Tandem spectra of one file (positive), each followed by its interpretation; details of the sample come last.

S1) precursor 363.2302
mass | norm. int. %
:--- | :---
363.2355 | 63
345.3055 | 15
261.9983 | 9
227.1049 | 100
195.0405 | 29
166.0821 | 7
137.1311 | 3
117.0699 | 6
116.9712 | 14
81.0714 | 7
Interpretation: No annotation. Observed at 248 s.

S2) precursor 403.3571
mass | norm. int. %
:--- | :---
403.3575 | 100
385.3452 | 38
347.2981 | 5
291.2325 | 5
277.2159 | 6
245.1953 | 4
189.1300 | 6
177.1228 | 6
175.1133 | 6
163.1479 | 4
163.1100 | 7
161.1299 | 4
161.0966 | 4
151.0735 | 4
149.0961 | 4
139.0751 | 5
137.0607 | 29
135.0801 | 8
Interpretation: Ion formula C27H47O2+; adduct and structure open. Confidence 0.99. Observed at 243 s.
Assigned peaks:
  m/z 135.0801 C9H11O+
  m/z 137.0607 C8H9O2+
  m/z 139.0751 C8H11O2+
  m/z 149.0961 C10H13O+
  m/z 161.0966 C11H13O+
  m/z 163.1479 C12H19+
  m/z 277.2159 C18H29O2+ loss of C9H18
  m/z 291.2325 C19H31O2+ loss of C8H16
  m/z 385.3452 C27H45O+ loss of H2O
  m/z 403.3575 precursor
Candidates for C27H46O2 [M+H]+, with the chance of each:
  25-Hydroxycholesterol, CC(CCCC(C)(C)O)C1CCC2C3CC=C4CC(O)CCC4(C)C3CCC12C, p=28%
  20S-Hydroxycholesterol, CC(C)CCCC(C)(O)C1CCC2C3CC=C4CC(O)CCC4(C)C3CCC21C, p=9%
  5Alpha-Cholestan-3Beta-Ol-6-One, CC(C)CCCC(C)C1CCC2C3CC(=O)C4CC(O)CCC4(C)C3CCC12C, p=7%
  CC(C)CCCC(C)C1CCC2C3CCC4(O)C(=O)CCCC4(C)C3CCC12C, p=5%
  CC(C)CCCC(C)C1CCC2C3CC(=O)C4CCCC(O)C4(C)C3CCC12C, p=4%
  something else, p=47%

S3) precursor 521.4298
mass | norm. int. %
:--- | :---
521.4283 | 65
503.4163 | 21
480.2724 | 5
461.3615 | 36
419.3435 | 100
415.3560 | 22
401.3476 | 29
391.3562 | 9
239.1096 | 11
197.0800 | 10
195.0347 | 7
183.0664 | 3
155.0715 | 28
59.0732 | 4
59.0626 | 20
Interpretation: Unassigned. Observed at 229 s.

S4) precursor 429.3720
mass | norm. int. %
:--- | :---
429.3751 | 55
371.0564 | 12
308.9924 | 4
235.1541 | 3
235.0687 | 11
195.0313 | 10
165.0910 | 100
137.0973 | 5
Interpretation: Ion formula C29H49O2+; adduct and structure open. Confidence 0.95. Observed at 218 s.
Assigned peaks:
  m/z 137.0973 C9H13O+
  m/z 165.0910 C10H13O2+
  m/z 429.3751 precursor

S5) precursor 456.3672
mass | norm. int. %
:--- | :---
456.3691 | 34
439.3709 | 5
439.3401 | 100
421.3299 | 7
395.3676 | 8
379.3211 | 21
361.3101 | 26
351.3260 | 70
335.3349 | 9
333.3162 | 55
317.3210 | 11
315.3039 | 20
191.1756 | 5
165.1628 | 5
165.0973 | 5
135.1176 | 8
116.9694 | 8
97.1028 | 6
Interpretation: C26H50NO5+; most likely C26H46O5 as [M+NH4]+. No structure assigned. Confidence 0.96. Observed at 237 s.
Assigned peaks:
  m/z 135.1176 C10H15+
  m/z 315.3039 C23H39+ loss of C3H11NO5
  m/z 317.3210 C23H41+ loss of C3H9NO5
  m/z 333.3162 C23H41O+ loss of C3H9NO4
  m/z 351.3260 C23H43O2+ loss of C3H7NO3
  m/z 361.3101 C24H41O2+ loss of C2H9NO3
  m/z 379.3211 C24H43O3+ loss of C2H7NO2
  m/z 421.3299 C26H45O4+ loss of H2O + NH3
  m/z 439.3401 C26H47O5+ loss of NH3
  m/z 456.3691 precursor
Candidates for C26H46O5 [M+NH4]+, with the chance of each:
  CCCCCCCCCCCCCCCCCC=C1CC(CO)(COC(C)=O)OC1=O, p=46%
  something else, p=54%

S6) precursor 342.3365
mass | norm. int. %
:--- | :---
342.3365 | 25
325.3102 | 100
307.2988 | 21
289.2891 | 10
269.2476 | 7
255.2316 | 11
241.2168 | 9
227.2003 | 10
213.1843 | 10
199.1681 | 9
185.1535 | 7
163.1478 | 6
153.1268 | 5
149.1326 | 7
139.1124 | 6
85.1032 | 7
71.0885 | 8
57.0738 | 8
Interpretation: Ion formula C21H44NO2+; adduct and structure open. Confidence 0.99. Observed at 241 s.
Assigned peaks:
  m/z 139.1124 C9H15O+
  m/z 149.1326 C11H17+ loss of C10H27NO2
  m/z 153.1268 C10H17O+ loss of C11H27NO
  m/z 163.1478 C12H19+ loss of C9H25NO2
  m/z 185.1535 C11H21O2+ loss of C10H23N
  m/z 213.1843 C13H25O2+ loss of C8H19N
  m/z 227.2003 C14H27O2+ loss of C7H17N
  m/z 241.2168 C15H29O2+ loss of C6H15N
  m/z 255.2316 C16H31O2+ loss of C5H13N
  m/z 269.2476 C17H33O2+ loss of C4H11N
  m/z 289.2891 C21H37+ loss of 2 H2O + NH3
  m/z 307.2988 C21H39O+ loss of H2O + NH3
  m/z 325.3102 C21H41O2+ loss of NH3
  m/z 342.3365 precursor
Candidates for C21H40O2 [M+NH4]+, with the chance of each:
  10-[(1R,2S)-2-octylcyclopropyl]decanoic acid, CCCCCCCCC1CC1CCCCCCCCCC(=O)O, p=10%
  something else, p=90%

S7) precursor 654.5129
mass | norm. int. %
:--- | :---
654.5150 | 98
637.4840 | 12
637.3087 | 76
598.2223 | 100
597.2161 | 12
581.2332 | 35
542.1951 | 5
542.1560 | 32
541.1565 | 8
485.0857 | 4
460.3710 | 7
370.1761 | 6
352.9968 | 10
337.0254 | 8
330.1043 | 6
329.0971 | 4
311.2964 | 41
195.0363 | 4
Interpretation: Not annotated. Observed at 222 s.

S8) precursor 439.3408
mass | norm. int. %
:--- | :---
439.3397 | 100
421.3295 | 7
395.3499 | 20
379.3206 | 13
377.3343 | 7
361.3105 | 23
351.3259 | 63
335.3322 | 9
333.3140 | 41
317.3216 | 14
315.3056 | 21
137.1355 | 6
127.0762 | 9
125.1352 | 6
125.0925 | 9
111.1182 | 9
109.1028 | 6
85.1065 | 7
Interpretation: C26H47O5+; most likely C26H46O5 as [M+H]+. No structure assigned. Confidence 0.91. Observed at 243 s.
Assigned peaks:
  m/z 127.0762 C7H11O2+
  m/z 315.3056 C23H39+ loss of C3H8O5
  m/z 317.3216 C23H41+ loss of C3H6O5
  m/z 333.3140 C23H41O+ loss of C3H6O4
  m/z 335.3322 C23H43O+ loss of C3H4O4
  m/z 351.3259 C23H43O2+ loss of C3H4O3
  m/z 361.3105 C24H41O2+ loss of C2H6O3
  m/z 379.3206 C24H43O3+ loss of C2H4O2
  m/z 439.3397 precursor
Candidates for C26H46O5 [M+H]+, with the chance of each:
  CCCCCCCCCCCCCCCCCC=C1CC(CO)(COC(C)=O)OC1=O, p=46%
  something else, p=54%

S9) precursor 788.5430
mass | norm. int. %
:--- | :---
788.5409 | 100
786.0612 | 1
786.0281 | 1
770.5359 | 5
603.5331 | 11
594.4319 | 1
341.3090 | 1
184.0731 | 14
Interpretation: Level 3: PS 36:2 | C42H78NO10P | [M+H]+. Only the total of carbons and double bonds is known. Observed at 237 s.
Assigned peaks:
  m/z 594.4319 C34H61NO5P+ loss of C8H18O5
  m/z 603.5331 C39H71O4+ loss of C3H8NO6P
  m/z 770.5359 C42H77NO9P+ loss of H2O
  m/z 788.5409 precursor

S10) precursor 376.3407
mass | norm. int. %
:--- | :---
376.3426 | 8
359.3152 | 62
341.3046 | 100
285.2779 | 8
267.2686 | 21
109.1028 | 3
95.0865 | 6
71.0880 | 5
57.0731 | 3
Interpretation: C21H46NO4+; most likely C21H42O4 as [M+NH4]+. No structure assigned. Confidence 1.00. Observed at 223 s.
Assigned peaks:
  m/z 95.0865 C7H11+
  m/z 267.2686 C18H35O+ loss of C3H11NO3
  m/z 285.2779 C18H37O2+ loss of C3H9NO2
  m/z 341.3046 C21H41O3+ loss of H2O + NH3
  m/z 359.3152 C21H43O4+ loss of NH3
  m/z 376.3426 precursor

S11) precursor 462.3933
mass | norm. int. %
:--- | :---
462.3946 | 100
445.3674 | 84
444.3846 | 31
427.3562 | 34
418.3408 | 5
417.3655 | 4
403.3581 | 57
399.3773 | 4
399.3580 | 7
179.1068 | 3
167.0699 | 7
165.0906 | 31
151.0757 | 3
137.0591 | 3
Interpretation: Ion formula C29H52NO3+; adduct and structure open. Confidence 0.98. Observed at 238 s.
Assigned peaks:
  m/z 165.0906 C10H13O2+
  m/z 167.0699 C9H11O3+
  m/z 403.3581 C27H47O2+ loss of C2H5NO
  m/z 427.3562 C29H47O2+ loss of H2O + NH3
  m/z 444.3846 C29H50NO2+ loss of H2O
  m/z 445.3674 C29H49O3+ loss of NH3
  m/z 462.3946 precursor

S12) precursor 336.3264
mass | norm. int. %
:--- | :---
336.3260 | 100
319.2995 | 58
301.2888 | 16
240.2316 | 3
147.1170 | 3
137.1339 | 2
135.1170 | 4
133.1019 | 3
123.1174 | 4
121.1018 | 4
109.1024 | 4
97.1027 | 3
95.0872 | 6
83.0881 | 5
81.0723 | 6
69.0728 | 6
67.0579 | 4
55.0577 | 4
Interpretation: Ion formula C22H42NO+; adduct and structure open. Confidence 0.99. Observed at 230 s.
Assigned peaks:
  m/z 121.1018 C9H13+
  m/z 123.1174 C9H15+
  m/z 133.1019 C10H13+
  m/z 135.1170 C10H15+
  m/z 147.1170 C11H15+ loss of C11H27NO
  m/z 240.2316 C15H30NO+ loss of C7H12
  m/z 301.2888 C22H37+ loss of H2O + NH3
  m/z 319.2995 C22H39O+ loss of NH3
  m/z 336.3260 precursor

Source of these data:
Study organism: Homo sapiens/Rattus norvegicus
Method: QTOF positive mode
Dataset: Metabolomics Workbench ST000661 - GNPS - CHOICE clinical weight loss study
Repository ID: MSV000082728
